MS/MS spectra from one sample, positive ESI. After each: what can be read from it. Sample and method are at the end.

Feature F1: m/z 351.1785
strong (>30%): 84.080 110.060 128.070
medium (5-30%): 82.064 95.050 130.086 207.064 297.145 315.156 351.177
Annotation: Likely formula C14H26N2O8 ([M+H]+, ion C14H27N2O8+). Class: Carboxylic acids and derivatives. Eluted at 17.7 min.
Fragment ions: m/z 82.064 C5H8N+; m/z 84.080 C5H10N+; m/z 95.050 C6H7O+; m/z 110.060 C6H8NO+; m/z 128.070 C6H10NO2+; m/z 130.086 C6H12NO2+; m/z 207.064 C11H11O4+; m/z 315.156 C14H23N2O6+ (2 H2O lost); m/z 351.177 C14H27N2O8+ precursor

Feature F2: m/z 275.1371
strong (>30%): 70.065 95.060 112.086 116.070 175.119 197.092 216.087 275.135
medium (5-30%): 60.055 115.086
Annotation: Tentative: 5-carbamimidamido-2-(3-carboxypropanoylamino)pentanoic acid (C10H18N4O5, [M+H]+), N=C(N)NCCCC(NC(=O)CCC(=O)O)C(=O)O, or a close isomer. Class: Organic acids and derivatives / Carboxylic acids and derivatives. Eluted at 17.8 min.
Fragment ions: m/z 70.065 C4H8N+; m/z 95.060 C5H7N2+; m/z 112.086 C5H10N3+; m/z 116.070 C5H10NO2+; m/z 175.119 C6H15N4O2+; m/z 197.092 C9H13N2O3+ (CH6N2O2 lost); m/z 216.087 C9H14NO5+ (CH5N3 lost); m/z 275.135 C10H19N4O5+ precursor

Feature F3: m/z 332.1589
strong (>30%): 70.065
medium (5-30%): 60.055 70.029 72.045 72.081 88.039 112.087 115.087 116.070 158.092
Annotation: Likely formula C12H21N5O6 ([M+H]+, ion C12H22N5O6+). Eluted at 18.0 min.
Fragment ions: m/z 70.029 C3H4NO+; m/z 70.065 C4H8N+; m/z 72.045 C3H6NO+; m/z 72.081 C4H10N+; m/z 88.039 C3H6NO2+; m/z 112.087 C5H10N3+; m/z 115.087 C5H11N2O+; m/z 116.070 C5H10NO2+; m/z 158.092 C6H12N3O2+

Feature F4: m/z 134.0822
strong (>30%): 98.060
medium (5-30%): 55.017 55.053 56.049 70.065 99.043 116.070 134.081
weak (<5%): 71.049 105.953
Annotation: Likely formula C5H11NO3 ([M+H]+, ion C5H12NO3+). Class: Carboxylic acids and derivatives. Eluted at 18.4 min.
Fragment ions: m/z 55.017 C3H3O+ (C2H9NO2 lost); m/z 55.053 C4H7+ (CH5NO3 lost); m/z 56.049 C3H6N+ (C2H6O3 lost); m/z 70.065 C4H8N+ (CH2O2 + H2O lost); m/z 98.060 C5H8NO+ (2 H2O lost); m/z 99.043 C5H7O2+ (H2O + NH3 lost); m/z 116.070 C5H10NO2+ (H2O lost); m/z 134.081 C5H12NO3+ precursor
Ranked candidates for C5H11NO3 [M+H]+: 5-amino-4-hydroxypentanoic acid, NCC(O)CCC(=O)O: 0.09; 4-amino-5-hydroxypentanoic acid, NC(CO)CCC(=O)O: 0.05; none of these: 0.86

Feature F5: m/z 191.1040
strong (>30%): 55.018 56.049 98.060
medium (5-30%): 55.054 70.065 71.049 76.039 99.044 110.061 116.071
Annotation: Likely formula C7H14N2O4 ([M+H]+, ion C7H15N2O4+). Class: Carboxylic acids and derivatives. Eluted at 18.7 min.
Fragment ions: m/z 55.018 C3H3O+; m/z 55.054 C4H7+; m/z 56.049 C3H6N+; m/z 70.065 C4H8N+; m/z 71.049 C4H7O+; m/z 76.039 C2H6NO2+; m/z 98.060 C5H8NO+ (C2H7NO3 lost); m/z 99.044 C5H7O2+ (C2H8N2O2 lost); m/z 110.061 C6H8NO+ (CH7NO3 lost); m/z 116.071 C5H10NO2+ (C2H5NO2 lost)
Ranked candidates for C7H14N2O4 [M+H]+: NCC(O)CCC(=O)NCC(=O)O (in silico): 0.14; none of these: 0.86

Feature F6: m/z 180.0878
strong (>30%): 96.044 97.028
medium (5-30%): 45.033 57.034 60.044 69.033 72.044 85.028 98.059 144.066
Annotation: Likely formula C6H13NO5 ([M+H]+, ion C6H14NO5+). Class: Organooxygen compounds. Eluted at 18.8 min.
Fragment ions: m/z 45.033 C2H5O+; m/z 57.034 C3H5O+; m/z 60.044 C2H6NO+; m/z 69.033 C4H5O+; m/z 72.044 C3H6NO+; m/z 85.028 C4H5O2+ (C2H9NO3 lost); m/z 96.044 C5H6NO+ (CH8O4 lost); m/z 97.028 C5H5O2+ (CH9NO3 lost); m/z 98.059 C5H8NO+ (CH6O4 lost); m/z 144.066 C6H10NO3+ (2 H2O lost)
Ranked candidates for C6H13NO5 [M+H]+: 1-amino-3,4,5,6-tetrahydroxyhexan-2-one, NCC(=O)C(O)C(O)C(O)CO: 0.09; 3-amino-3-deoxy-glucopyranose, NC1C(O)C(O)OC(CO)C1O: 0.08; Glucosamine, NC1C(O)OC(CO)C(O)C1O: 0.07; none of these: 0.76

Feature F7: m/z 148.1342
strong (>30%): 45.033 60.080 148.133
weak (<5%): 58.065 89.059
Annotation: Likely formula C7H18NO2 ([M]+, ion C7H18NO2+). Class: Organonitrogen compounds. Eluted at 19.2 min.
Fragment ions: m/z 45.033 C2H5O+; m/z 60.080 C3H10N+ (C4H8O2 lost); m/z 148.133 C7H18NO2+ precursor
Ranked candidates for C7H18NO2 [M]+: 2-(2-hydroxyethoxy)ethyl-trimethylazanium, C[N+](C)(C)CCOCCO: 0.14; 2-(methoxymethoxy)ethyl-trimethylazanium, COCOCC[N+](C)(C)C: 0.10; none of these: 0.76

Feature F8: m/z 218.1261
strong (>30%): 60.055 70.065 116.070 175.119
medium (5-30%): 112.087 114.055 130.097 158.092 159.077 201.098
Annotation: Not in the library, but it fragments like Valylarginine (CC(C)C(N)C(=O)NC(CCCN=C(N)N)C(=O)O) offset by -56.0626 = -C4H8. (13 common, 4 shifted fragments) That gives C7H15N5O3 ([M+H]+). The link is tentative. Eluted at 19.2 min.
Fragment ions: m/z 70.065 C4H8N+; m/z 112.087 C5H10N3+; m/z 116.070 C5H10NO2+; m/z 130.097 C5H12N3O+ (C2H4N2O2 lost); m/z 158.092 C6H12N3O2+ (CH4N2O lost); m/z 159.077 C6H11N2O3+ (CH5N3 lost); m/z 175.119 C6H15N4O2+ (HNCO lost); m/z 201.098 C7H13N4O3+ (NH3 lost)

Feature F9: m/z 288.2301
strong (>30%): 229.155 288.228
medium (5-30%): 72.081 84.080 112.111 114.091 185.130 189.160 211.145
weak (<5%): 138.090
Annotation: The ion is C14H30N3O3+. Class: Carboxylic acids and derivatives. Eluted at 21.6 min.
Fragment ions: m/z 72.081 C4H10N+; m/z 84.080 C5H10N+; m/z 112.111 C7H14N+; m/z 114.091 C6H12NO+; m/z 189.160 C9H21N2O2+ (C5H9NO lost); m/z 211.145 C11H19N2O2+ (C3H11NO lost); m/z 229.155 C11H21N2O3+ (C3H9N lost); m/z 288.228 C14H30N3O3+ precursor

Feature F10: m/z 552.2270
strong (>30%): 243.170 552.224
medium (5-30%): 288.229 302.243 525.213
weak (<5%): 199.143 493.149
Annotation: Not annotated. Eluted at 22.3 min.

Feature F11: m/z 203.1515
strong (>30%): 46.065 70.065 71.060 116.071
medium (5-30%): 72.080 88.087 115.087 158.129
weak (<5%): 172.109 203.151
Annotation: Likely formula C8H18N4O2 ([M+H]+, ion C8H19N4O2+). Class: Carboxylic acids and derivatives. Eluted at 23.1 min.
Fragment ions: m/z 46.065 C2H8N+; m/z 70.065 C4H8N+; m/z 71.060 C3H7N2+; m/z 72.080 C4H10N+; m/z 88.087 C3H10N3+; m/z 115.087 C5H11N2O+ (C3H8N2O lost); m/z 116.071 C5H10NO2+ (C3H9N3 lost); m/z 158.129 C7H16N3O+ (CH3NO lost); m/z 203.151 C8H19N4O2+ precursor

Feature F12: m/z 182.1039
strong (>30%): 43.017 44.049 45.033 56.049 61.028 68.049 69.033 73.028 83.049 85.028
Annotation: The ion is C6H16NO5+. Class: Organooxygen compounds. Eluted at 24.1 min.
Fragment ions: m/z 43.017 C2H3O+; m/z 44.049 C2H6N+; m/z 45.033 C2H5O+; m/z 56.049 C3H6N+; m/z 61.028 C2H5O2+; m/z 68.049 C4H6N+; m/z 69.033 C4H5O+; m/z 73.028 C3H5O2+; m/z 83.049 C5H7O+ (CH9NO4 lost); m/z 85.028 C4H5O2+ (C2H11NO3 lost)

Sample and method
Species: Mus musculus
Acquired on: Agilent 6545 series quadrupole
Strain: C57BL/6
Time: day 14
Material: feces
Mouse group: C
Dataset: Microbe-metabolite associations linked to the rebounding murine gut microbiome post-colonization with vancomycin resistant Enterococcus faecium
